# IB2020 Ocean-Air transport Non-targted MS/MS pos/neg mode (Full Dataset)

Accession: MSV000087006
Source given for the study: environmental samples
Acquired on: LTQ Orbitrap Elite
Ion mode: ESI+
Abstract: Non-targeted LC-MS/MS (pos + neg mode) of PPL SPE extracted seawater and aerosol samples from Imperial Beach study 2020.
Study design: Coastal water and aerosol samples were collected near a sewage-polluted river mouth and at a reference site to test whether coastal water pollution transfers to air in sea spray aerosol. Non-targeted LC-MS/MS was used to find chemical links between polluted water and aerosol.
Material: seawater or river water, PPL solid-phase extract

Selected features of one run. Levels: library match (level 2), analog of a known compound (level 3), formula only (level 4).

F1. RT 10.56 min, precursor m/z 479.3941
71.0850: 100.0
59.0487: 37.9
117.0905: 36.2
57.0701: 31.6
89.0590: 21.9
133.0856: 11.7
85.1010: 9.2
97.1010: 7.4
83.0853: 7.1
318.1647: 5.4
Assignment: Likely formula C26H54O7 ([M+H]+, ion C26H55O7+). Class: Organooxygen compounds. (p = 0.95).
Ranked candidates for C26H54O7 [M+H]+: CCCCCCCCOCC(C)OCC(C)OCC(C)OCC(C)OCC(C)OCC(C)O (in silico): 10% | CCCCC(CC)COCC(C)OCC(C)OCC(C)OCC(C)OCC(C)OCC(C)O (in silico): 7% | CCCCCCCCOC(C)COC(C)COC(C)COC(C)COC(C)COC(C)CO: 5% | something else: 78%
Fragment ions: 57.0701: C4H9+ | 59.0487: C3H7O+ | 71.0850: C5H11+ | 83.0853: C6H11+ | 85.1010: C6H13+ | 97.1010: C7H13+ | 117.0905: C6H13O2+

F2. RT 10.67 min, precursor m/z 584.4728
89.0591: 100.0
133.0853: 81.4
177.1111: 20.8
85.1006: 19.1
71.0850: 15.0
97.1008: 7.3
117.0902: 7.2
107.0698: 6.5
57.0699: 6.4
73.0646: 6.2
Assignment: Likely formula C30H62O9 ([M+NH4]+, ion C30H66NO9+). Class: Organooxygen compounds. (p = 0.97).
Ranked candidates for C30H62O9 [M+NH4]+: CCCCCCCCCCCCCCOCCOCCOCCOCCOCCOCCOCCOCCO: 53% | something else: 47%
Fragment ions: 57.0699: C4H9+ | 71.0850: C5H11+ | 73.0646: C4H9O+ | 85.1006: C6H13+ | 89.0591: C4H9O2+ | 97.1008: C7H13+ | 107.0698: C4H11O3+ | 117.0902: C6H13O2+ | 133.0853: C6H13O3+ | 177.1111: C8H17O4+

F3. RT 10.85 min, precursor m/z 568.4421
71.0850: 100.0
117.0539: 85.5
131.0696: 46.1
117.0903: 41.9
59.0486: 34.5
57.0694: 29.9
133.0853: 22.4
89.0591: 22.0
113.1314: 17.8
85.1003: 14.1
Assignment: Likely formula C29H58O9 ([M+NH4]+, ion C29H62NO9+). (p = 0.99).
Fragment ions: 57.0694: C4H9+ | 59.0486: C3H7O+ | 71.0850: C5H11+ | 85.1003: C6H13+ | 89.0591: C4H9O2+ | 113.1314: C8H17+ | 117.0539: C5H9O3+ | 117.0903: C6H13O2+ | 131.0696: C6H11O3+ | 133.0853: C6H13O3+

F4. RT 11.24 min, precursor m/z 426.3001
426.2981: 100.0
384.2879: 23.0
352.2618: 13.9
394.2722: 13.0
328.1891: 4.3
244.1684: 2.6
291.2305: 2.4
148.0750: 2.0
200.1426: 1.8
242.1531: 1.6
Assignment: The ion is C27H40NO3+. (p = 0.98).
Fragment ions: 148.0750: C9H10NO+ | 200.1426: C14H18N+ | 242.1531: C16H20NO+ (C11H20O2 lost) | 244.1684: C16H22NO+ (C11H18O2 lost) | 291.2305: C19H31O2+ (C8H9NO lost) | 328.1891: C20H26NO3+ (C7H14 lost) | 352.2618: C24H34NO+ (C3H6O2 lost) | 384.2879: C25H38NO2+ (C2H2O lost) | 394.2722: C26H36NO2+ (CH4O lost) | 426.2981: precursor

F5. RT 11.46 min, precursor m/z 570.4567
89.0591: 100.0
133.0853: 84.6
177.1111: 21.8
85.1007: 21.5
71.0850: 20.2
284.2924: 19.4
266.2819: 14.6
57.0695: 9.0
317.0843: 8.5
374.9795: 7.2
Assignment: Likely formula C29H60O9 ([M+NH4]+, ion C29H64NO9+). Class: Organooxygen compounds. (p = 0.95).
Ranked candidates for C29H60O9 [M+NH4]+: CCCCCCCCCCCCCOCCOCCOCCOCCOCCOCCOCCOCCO: 54% | CC(C)CCCCCCCCCCOCCOCCOCCOCCOCCOCCOCCOCCO: 5% | CCCCCCCCCCCC(C)OCCOCCOCCOCCOCCOCCOCCOCCO: 4% | something else: 37%
Fragment ions: 57.0695: C4H9+ | 71.0850: C5H11+ | 85.1007: C6H13+ | 89.0591: C4H9O2+ | 133.0853: C6H13O3+ | 177.1111: C8H17O4+ | 266.2819: C18H36N+ | 284.2924: C18H38NO+

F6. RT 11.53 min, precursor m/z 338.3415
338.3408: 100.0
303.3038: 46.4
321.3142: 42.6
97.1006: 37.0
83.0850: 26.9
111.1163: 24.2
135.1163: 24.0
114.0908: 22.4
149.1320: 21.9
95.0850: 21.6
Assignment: Lipid FA 22:1 amide (C22H43NO, [M+H]+), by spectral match. The chain is known only by its carbons and double bonds. Compound class: fatty acid amide.
Fragment ions: 83.0850: C6H11+ | 95.0850: C7H11+ | 97.1006: C7H13+ | 111.1163: C8H15+ | 114.0908: C6H12NO+ | 135.1163: C10H15+ | 149.1320: C11H17+ (C11H27NO lost) | 303.3038: C22H39+ (H2O + NH3 lost) | 321.3142: C22H41O+ (NH3 lost) | 338.3408: precursor

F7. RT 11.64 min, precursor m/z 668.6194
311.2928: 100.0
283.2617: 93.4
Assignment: Ion formula probably C41H82NO5+.
Fragment ions: 283.2617: C18H35O2+ | 311.2928: C20H39O2+

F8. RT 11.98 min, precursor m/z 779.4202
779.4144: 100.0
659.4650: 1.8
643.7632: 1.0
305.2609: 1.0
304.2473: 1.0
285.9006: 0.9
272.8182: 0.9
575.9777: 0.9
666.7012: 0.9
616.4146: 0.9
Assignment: Unassigned.

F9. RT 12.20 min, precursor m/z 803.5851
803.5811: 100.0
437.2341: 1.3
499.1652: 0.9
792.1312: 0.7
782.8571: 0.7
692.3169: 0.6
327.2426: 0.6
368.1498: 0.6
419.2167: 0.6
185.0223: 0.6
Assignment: No annotation.

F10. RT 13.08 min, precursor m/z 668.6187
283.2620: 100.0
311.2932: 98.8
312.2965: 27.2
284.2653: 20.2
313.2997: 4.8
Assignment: Ion formula probably C41H82NO5+.
Fragment ions: 283.2620: C18H35O2+ | 311.2932: C20H39O2+

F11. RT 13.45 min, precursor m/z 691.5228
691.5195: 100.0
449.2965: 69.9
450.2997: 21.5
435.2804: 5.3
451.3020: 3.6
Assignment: Likely formula C38H72N2O7 ([M+Na]+, ion C38H72N2NaO7+). (p = 0.92).
Ranked candidates for C38H72N2O7 [M+Na]+: CC(C)CCCCCCCCCCCC(=O)OC(CCCCCCCCCCCC(C)C)CC(=O)NCCC(=O)NC(CO)C(=O)O: 10% | COC(=O)C(CO)NC(=O)CNC(=O)CC(CCCCCCCCCCCC(C)C)OC(=O)CCCCCCCCCCCC(C)C (in silico): 10% | CC(C)CCCCCCCCCCCC(=O)OC(CCCCCCCCCCCC(C)C)CC(=O)NCC(=O)NC(C(=O)O)C(C)O: 4% | CC(C)CCCCCCCCCCCCC(CC(=O)NCC(=O)NC(CO)C(=O)O)OC(=O)CCCCCCCCCCCC(C)C (in silico): 3% | something else: 73%
Fragment ions: 435.2804: C22H40N2NaO5+ | 449.2965: C23H42N2NaO5+ | 691.5195: precursor

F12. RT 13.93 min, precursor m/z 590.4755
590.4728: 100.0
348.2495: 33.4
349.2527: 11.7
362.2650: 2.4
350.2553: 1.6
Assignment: Likely formula C34H65NO5 ([M+Na]+, ion C34H65NNaO5+). Class: Carboxylic acids and derivatives. (p = 0.99).
Ranked candidates for C34H65NO5 [M+Na]+: CC(C)CCCCCCCCCCCC(=O)OC(CCCCCCCCCCCC(C)C)CC(=O)NCC(=O)O: 30% | NAGly 15:0/17:0, CCCCCCCCCCCCCCC(=O)OC(CCCCCCCC)CCCCCCCC(=O)NCC(=O)O: 19% | CCCCCCCCCCCCCCC(CC(=O)NCC(=O)O)OC(=O)CCCCCCCCCCCC(C)C: 6% | something else: 45%
Fragment ions: 348.2495: C19H35NNaO3+ | 362.2650: C20H37NNaO3+ | 590.4728: precursor

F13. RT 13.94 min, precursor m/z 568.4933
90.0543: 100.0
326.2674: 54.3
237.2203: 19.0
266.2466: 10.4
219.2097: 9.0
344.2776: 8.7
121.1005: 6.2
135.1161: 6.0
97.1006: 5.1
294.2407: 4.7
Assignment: The ion is C34H66NO5+. Class: Carboxylic acids and derivatives. (p = 1.00).
Fragment ions: 90.0543: C3H8NO2+ | 97.1006: C7H13+ | 121.1005: C9H13+ | 135.1161: C10H15+ | 219.2097: C16H27+ | 237.2203: C16H29O+ | 266.2466: C17H32NO+ | 294.2407: C18H32NO2+ | 326.2674: C19H36NO3+ | 344.2776: C19H38NO4+

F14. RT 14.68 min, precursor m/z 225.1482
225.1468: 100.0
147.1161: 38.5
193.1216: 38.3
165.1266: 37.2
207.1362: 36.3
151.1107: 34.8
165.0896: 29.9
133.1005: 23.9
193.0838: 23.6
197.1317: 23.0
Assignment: The ion is C13H21O3+. (p = 1.00).
Fragment ions: 133.1005: C10H13+ (C3H8O3 lost) | 147.1161: C11H15+ (C2H6O3 lost) | 151.1107: C10H15O+ (C3H6O2 lost) | 165.0896: C10H13O2+ (C3H8O lost) | 165.1266: C11H17O+ (C2H4O2 lost) | 193.1216: C12H17O2+ (CH4O lost) | 207.1362: C13H19O2+ (H2O lost) | 225.1468: precursor

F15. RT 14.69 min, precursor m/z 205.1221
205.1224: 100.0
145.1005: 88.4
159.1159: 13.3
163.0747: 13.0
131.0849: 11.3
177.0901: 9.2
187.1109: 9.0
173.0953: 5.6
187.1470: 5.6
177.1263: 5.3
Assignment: The ion is C13H17O2+. (p = 1.00).
Fragment ions: 131.0849: C10H11+ (C3H6O2 lost) | 145.1005: C11H13+ (C2H4O2 lost) | 159.1159: C12H15+ (CH2O2 lost) | 163.0747: C10H11O2+ (C3H6 lost) | 173.0953: C12H13O+ (CH4O lost) | 177.0901: C11H13O2+ (C2H4 lost) | 177.1263: C12H17O+ (CO lost) | 187.1109: C13H15O+ (H2O lost) | 205.1224: precursor

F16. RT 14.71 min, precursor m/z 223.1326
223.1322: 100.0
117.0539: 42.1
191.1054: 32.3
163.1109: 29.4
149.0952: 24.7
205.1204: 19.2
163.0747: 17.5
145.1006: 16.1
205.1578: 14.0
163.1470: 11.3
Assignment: The ion is C13H19O3+. (p = 0.99).
Fragment ions: 117.0539: C5H9O3+ (C8H10 lost) | 145.1006: C11H13+ (C2H6O3 lost) | 149.0952: C10H13O+ (C3H6O2 lost) | 163.0747: C10H11O2+ (C3H8O lost) | 163.1109: C11H15O+ (C2H4O2 lost) | 191.1054: C12H15O2+ (CH4O lost) | 205.1204: C13H17O2+ (H2O lost) | 223.1322: precursor

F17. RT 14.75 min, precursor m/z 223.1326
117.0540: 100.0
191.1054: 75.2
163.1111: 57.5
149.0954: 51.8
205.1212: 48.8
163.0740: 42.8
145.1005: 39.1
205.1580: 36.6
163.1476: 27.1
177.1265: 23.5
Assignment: No annotation.

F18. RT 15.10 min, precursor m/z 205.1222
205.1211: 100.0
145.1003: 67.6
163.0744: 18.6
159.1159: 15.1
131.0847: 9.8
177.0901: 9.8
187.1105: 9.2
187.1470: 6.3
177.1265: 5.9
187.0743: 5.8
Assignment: The ion is C13H17O2+. (p = 1.00).
Fragment ions: 131.0847: C10H11+ (C3H6O2 lost) | 145.1003: C11H13+ (C2H4O2 lost) | 159.1159: C12H15+ (CH2O2 lost) | 163.0744: C10H11O2+ (C3H6 lost) | 177.0901: C11H13O2+ (C2H4 lost) | 177.1265: C12H17O+ (CO lost) | 187.1105: C13H15O+ (H2O lost) | 205.1211: precursor

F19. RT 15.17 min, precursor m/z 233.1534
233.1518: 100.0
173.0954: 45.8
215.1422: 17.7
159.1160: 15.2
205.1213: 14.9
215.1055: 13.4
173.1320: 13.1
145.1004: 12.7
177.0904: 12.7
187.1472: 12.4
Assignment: The ion is C15H21O2+. (p = 1.00).
Fragment ions: 145.1004: C11H13+ (C4H8O2 lost) | 159.1160: C12H15+ (C3H6O2 lost) | 173.0954: C12H13O+ (C3H8O lost) | 173.1320: C13H17+ (C2H4O2 lost) | 177.0904: C11H13O2+ (C4H8 lost) | 187.1472: C14H19+ (CH2O2 lost) | 205.1213: C13H17O2+ (C2H4 lost) | 215.1422: C15H19O+ (H2O lost) | 233.1518: precursor

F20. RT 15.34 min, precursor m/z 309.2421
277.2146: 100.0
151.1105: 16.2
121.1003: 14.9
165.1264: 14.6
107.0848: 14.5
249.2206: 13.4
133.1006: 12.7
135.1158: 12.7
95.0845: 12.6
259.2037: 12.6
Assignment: The ion is C19H33O3+. (p = 0.99).
Fragment ions: 95.0845: C7H11+ | 107.0848: C8H11+ | 121.1003: C9H13+ (C10H20O3 lost) | 133.1006: C10H13+ (C9H20O3 lost) | 135.1158: C10H15+ (C9H18O3 lost) | 151.1105: C10H15O+ (C9H18O2 lost) | 165.1264: C11H17O+ (C8H16O2 lost) | 249.2206: C17H29O+ (C2H4O2 lost) | 259.2037: C18H27O+ (CH6O2 lost) | 277.2146: C18H29O2+ (CH4O lost)

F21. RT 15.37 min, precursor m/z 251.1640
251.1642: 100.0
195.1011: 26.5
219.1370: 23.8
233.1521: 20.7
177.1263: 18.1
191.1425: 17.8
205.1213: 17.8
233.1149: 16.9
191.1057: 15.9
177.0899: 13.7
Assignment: The ion is C15H23O3+. (p = 1.00).
Fragment ions: 177.0899: C11H13O2+ (C4H10O lost) | 177.1263: C12H17O+ (C3H6O2 lost) | 191.1057: C12H15O2+ (C3H8O lost) | 191.1425: C13H19O+ (C2H4O2 lost) | 195.1011: C11H15O3+ (C4H8 lost) | 205.1213: C13H17O2+ (C2H6O lost) | 219.1370: C14H19O2+ (CH4O lost) | 233.1521: C15H21O2+ (H2O lost) | 251.1642: precursor

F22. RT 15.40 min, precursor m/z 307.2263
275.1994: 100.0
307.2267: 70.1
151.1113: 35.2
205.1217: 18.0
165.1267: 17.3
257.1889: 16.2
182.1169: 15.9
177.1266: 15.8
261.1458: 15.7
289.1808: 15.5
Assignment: The ion is C19H31O3+. (p = 1.00).
Fragment ions: 151.1113: C10H15O+ (C9H16O2 lost) | 165.1267: C11H17O+ (C8H14O2 lost) | 177.1266: C12H17O+ (C7H14O2 lost) | 205.1217: C13H17O2+ (C6H14O lost) | 257.1889: C18H25O+ (CH6O2 lost) | 275.1994: C18H27O2+ (CH4O lost) | 307.2267: precursor

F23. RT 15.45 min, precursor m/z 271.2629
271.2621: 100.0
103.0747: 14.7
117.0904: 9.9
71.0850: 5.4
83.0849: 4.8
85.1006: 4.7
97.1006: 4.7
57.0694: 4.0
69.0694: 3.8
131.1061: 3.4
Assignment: Likely formula C17H34O2 ([M+H]+, ion C17H35O2+). Class: Fatty Acyls. (p = 0.97).
Ranked candidates for C17H34O2 [M+H]+: Methyl hexadecanoate, CCCCCCCCCCCCCCCC(=O)OC: 25% | something else: 75%
Fragment ions: 57.0694: C4H9+ | 69.0694: C5H9+ | 71.0850: C5H11+ | 83.0849: C6H11+ (C11H24O2 lost) | 85.1006: C6H13+ (C11H22O2 lost) | 97.1006: C7H13+ (C10H22O2 lost) | 103.0747: C5H11O2+ (C12H24 lost) | 117.0904: C6H13O2+ (C11H22 lost) | 131.1061: C7H15O2+ (C10H20 lost) | 271.2621: precursor

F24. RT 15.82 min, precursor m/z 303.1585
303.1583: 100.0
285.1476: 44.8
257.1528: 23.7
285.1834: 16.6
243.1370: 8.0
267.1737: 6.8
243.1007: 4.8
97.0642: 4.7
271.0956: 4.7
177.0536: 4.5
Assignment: The ion is C18H23O4+. May be an in-source fragment. (p = 0.99).
Fragment ions: 97.0642: C6H9O+ | 177.0536: C10H9O3+ (C8H14O lost) | 243.1007: C15H15O3+ (C3H8O lost) | 243.1370: C16H19O2+ (C2H4O2 lost) | 257.1528: C17H21O2+ (CH2O2 lost) | 285.1476: C18H21O3+ (H2O lost) | 303.1583: precursor

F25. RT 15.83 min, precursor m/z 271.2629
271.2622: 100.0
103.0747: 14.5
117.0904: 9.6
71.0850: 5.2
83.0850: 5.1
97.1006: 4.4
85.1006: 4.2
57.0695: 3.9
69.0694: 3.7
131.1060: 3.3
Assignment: Likely formula C17H34O2 ([M+H]+, ion C17H35O2+). Class: Fatty Acyls. (p = 0.97).
Ranked candidates for C17H34O2 [M+H]+: Methyl hexadecanoate, CCCCCCCCCCCCCCCC(=O)OC: 25% | something else: 75%
Fragment ions: 57.0695: C4H9+ | 69.0694: C5H9+ | 71.0850: C5H11+ | 83.0850: C6H11+ (C11H24O2 lost) | 85.1006: C6H13+ (C11H22O2 lost) | 97.1006: C7H13+ (C10H22O2 lost) | 103.0747: C5H11O2+ (C12H24 lost) | 117.0904: C6H13O2+ (C11H22 lost) | 131.1060: C7H15O2+ (C10H20 lost) | 271.2622: precursor
